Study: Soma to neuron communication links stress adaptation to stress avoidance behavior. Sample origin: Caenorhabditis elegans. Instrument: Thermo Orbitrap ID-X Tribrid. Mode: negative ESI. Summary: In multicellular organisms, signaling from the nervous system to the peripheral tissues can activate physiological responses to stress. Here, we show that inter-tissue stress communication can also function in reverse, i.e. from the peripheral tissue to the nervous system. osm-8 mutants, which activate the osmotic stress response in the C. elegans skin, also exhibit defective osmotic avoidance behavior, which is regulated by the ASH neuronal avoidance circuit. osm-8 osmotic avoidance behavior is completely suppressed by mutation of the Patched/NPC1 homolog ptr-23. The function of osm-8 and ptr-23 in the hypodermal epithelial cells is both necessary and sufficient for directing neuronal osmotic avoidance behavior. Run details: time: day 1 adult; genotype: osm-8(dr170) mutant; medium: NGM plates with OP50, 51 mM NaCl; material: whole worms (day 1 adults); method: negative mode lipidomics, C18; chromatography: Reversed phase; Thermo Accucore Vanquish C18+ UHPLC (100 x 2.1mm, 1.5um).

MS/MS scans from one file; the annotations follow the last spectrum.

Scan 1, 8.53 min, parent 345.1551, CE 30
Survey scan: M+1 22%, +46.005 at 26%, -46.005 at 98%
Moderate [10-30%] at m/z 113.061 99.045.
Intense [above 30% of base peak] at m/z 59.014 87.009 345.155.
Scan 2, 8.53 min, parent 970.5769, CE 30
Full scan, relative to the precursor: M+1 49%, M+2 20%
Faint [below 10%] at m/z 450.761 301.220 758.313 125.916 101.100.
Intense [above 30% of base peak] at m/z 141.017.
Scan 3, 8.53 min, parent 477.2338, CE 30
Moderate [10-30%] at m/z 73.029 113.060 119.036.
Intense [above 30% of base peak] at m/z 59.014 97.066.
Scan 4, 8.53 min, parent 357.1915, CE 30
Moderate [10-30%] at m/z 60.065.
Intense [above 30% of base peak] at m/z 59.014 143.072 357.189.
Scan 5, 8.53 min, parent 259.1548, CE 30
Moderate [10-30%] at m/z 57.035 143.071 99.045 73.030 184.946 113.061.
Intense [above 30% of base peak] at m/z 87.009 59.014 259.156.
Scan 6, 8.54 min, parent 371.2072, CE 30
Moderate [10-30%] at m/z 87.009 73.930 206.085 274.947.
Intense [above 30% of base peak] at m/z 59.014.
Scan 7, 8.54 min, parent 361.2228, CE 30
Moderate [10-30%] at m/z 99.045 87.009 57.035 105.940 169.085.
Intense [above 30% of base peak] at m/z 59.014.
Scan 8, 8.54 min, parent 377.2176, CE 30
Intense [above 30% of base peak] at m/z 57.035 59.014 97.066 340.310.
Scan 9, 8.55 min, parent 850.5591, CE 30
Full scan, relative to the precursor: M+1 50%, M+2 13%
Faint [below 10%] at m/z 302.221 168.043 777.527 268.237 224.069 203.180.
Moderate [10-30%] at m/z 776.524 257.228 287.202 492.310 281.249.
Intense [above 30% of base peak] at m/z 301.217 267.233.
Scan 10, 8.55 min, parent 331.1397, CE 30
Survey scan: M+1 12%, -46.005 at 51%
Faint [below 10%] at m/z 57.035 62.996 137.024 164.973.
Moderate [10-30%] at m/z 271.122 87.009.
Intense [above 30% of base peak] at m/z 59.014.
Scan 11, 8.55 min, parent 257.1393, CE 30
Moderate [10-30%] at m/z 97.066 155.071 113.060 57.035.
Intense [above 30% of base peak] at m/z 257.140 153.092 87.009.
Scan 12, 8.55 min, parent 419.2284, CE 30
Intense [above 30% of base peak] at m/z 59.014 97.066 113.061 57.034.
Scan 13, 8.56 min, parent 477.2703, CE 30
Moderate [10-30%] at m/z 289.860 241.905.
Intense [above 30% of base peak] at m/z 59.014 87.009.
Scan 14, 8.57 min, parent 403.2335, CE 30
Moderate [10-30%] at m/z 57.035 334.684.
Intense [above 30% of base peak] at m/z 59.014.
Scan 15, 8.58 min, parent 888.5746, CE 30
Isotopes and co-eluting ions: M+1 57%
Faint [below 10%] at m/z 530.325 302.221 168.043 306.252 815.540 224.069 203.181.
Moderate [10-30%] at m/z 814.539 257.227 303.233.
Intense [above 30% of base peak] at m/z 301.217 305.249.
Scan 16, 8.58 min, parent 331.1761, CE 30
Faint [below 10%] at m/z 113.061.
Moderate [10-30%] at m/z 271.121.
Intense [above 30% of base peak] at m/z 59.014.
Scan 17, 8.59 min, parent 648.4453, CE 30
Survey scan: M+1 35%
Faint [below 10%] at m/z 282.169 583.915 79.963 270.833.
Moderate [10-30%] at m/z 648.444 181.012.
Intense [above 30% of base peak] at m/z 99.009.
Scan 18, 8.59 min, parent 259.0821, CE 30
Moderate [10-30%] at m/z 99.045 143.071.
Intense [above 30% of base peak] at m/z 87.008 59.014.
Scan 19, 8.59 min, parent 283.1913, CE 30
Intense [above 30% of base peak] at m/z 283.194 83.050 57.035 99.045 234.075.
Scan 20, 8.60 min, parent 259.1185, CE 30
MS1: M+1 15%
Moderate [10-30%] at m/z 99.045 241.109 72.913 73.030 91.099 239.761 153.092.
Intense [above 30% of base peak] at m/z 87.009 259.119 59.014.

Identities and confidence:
1 (345.1551): Ion formula C16H25O8-; adduct and structure open. Estimated probability 0.98.
Annotated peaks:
- m/z 59.014 C2H3O2-
- m/z 87.009 C3H3O3-
- m/z 99.045 C5H7O2-
- m/z 113.061 C6H9O2-
- m/z 345.155 C16H25O8- (precursor)
2 (970.5769): Unknown.
3 (477.2338): Ion formula C22H37O11-; adduct and structure open.
Annotated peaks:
- m/z 59.014 C2H3O2-
- m/z 73.029 C3H5O2-
- m/z 97.066 C6H9O-
- m/z 113.060 C6H9O2-
- m/z 119.036 C4H7O4-
4 (357.1915): Ion formula C18H29O7-; adduct and structure open.
Annotated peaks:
- m/z 59.014 C2H3O2-
- m/z 143.072 C7H11O3-
- m/z 357.189 C18H29O7- (precursor)
5 (259.1548): Ion formula C13H23O5-; adduct and structure open. Estimated probability 1.00.
Annotated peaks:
- m/z 57.035 C3H5O-
- m/z 59.014 C2H3O2-
- m/z 73.030 C3H5O2-
- m/z 87.009 C3H3O3-
- m/z 99.045 C5H7O2-
- m/z 113.061 C6H9O2-
- m/z 143.071 C7H11O3-
- m/z 259.156 C13H23O5- (precursor)
6 (371.2072): Ion formula C19H31O7-; adduct and structure open.
Annotated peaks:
- m/z 59.014 C2H3O2-
- m/z 87.009 C3H3O3-
7 (361.2228): Ion formula C18H33O7-; adduct and structure open. Estimated probability 0.99.
Annotated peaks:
- m/z 57.035 C3H5O-
- m/z 59.014 C2H3O2-
- m/z 87.009 C3H3O3-
- m/z 99.045 C5H7O2-
8 (377.2176): Ion formula C18H33O8-; adduct and structure open.
Annotated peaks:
- m/z 57.035 C3H5O-
- m/z 59.014 C2H3O2-
- m/z 97.066 C6H9O-
9 (850.5591): [M+CH3COO]- of PC 17:1_20:5, C45H78NO8P (rule-based lipid annotation). Double-bond positions are not determined.
Annotated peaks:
- m/z 168.043 C4H11NO4P-
- m/z 224.069 C7H15NO5P-
- m/z 257.228 C19H29-
- m/z 267.233 C17H31O2-
- m/z 281.249 C18H33O2-
- m/z 287.202 C19H27O2-
- m/z 301.217 C20H29O2-
- m/z 492.310 C24H47NO7P-
- m/z 776.524 C44H75NO8P- (loss of C3H6O2)
10 (331.1397): Ion formula C15H23O8-; adduct and structure open.
Annotated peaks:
- m/z 57.035 C3H5O-
- m/z 59.014 C2H3O2-
- m/z 87.009 C3H3O3-
- m/z 137.024 C7H5O3-
11 (257.1393): Ion formula C13H21O5-; adduct and structure open.
Annotated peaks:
- m/z 57.035 C3H5O-
- m/z 87.009 C3H3O3-
- m/z 97.066 C6H9O-
- m/z 113.060 C6H9O2-
- m/z 153.092 C9H13O2-
- m/z 155.071 C8H11O3-
- m/z 257.140 C13H21O5- (precursor)
12 (419.2284): Ion formula C20H35O9-; adduct and structure open. Estimated probability 0.94.
Annotated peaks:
- m/z 57.034 C3H5O-
- m/z 59.014 C2H3O2-
- m/z 97.066 C6H9O-
- m/z 113.061 C6H9O2-
13 (477.2703): Ion formula C23H41O10-; adduct and structure open. Another ion of the same compound would help confirm this.
Annotated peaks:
- m/z 59.014 C2H3O2-
- m/z 87.009 C3H3O3-
14 (403.2335): Ion formula C20H35O8-; adduct and structure open.
Annotated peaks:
- m/z 57.035 C3H5O-
- m/z 59.014 C2H3O2-
15 (888.5746): Fragments are those of a phosphatidylcholine. Mass fits PC 20:3_20:5, C48H80NO8P, as [M+CH3COO]-.
Annotated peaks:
- m/z 168.043 C4H11NO4P-
- m/z 224.069 C7H15NO5P-
- m/z 257.227 C19H29-
- m/z 301.217 C20H29O2-
- m/z 303.233 C20H31O2-
- m/z 305.249 C20H33O2-
- m/z 530.325 C27H49NO7P-
- m/z 814.539 C47H77NO8P- (loss of C3H6O2)
16 (331.1761): Ion formula C16H27O7-; adduct and structure open.
Annotated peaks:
- m/z 59.014 C2H3O2-
- m/z 113.061 C6H9O2-
17 (648.4453): No annotation.
18 (259.0821): Ion formula C11H15O7-; adduct and structure open.
Annotated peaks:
- m/z 59.014 C2H3O2-
- m/z 87.008 C3H3O3-
- m/z 99.045 C5H7O2-
- m/z 143.071 C7H11O3-
19 (283.1913): Ion formula C16H27O4-; adduct and structure open. Estimated probability 0.99.
Annotated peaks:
- m/z 57.035 C3H5O-
- m/z 83.050 C5H7O-
- m/z 99.045 C5H7O2-
- m/z 283.194 C16H27O4- (precursor)
20 (259.1185): Ion formula C12H19O6-; adduct and structure open. Estimated probability 1.00.
Annotated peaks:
- m/z 59.014 C2H3O2-
- m/z 73.030 C3H5O2-
- m/z 87.009 C3H3O3-
- m/z 99.045 C5H7O2-
- m/z 153.092 C9H13O2-
- m/z 241.109 C12H17O5- (loss of H2O)
- m/z 259.119 C12H19O6- (precursor)
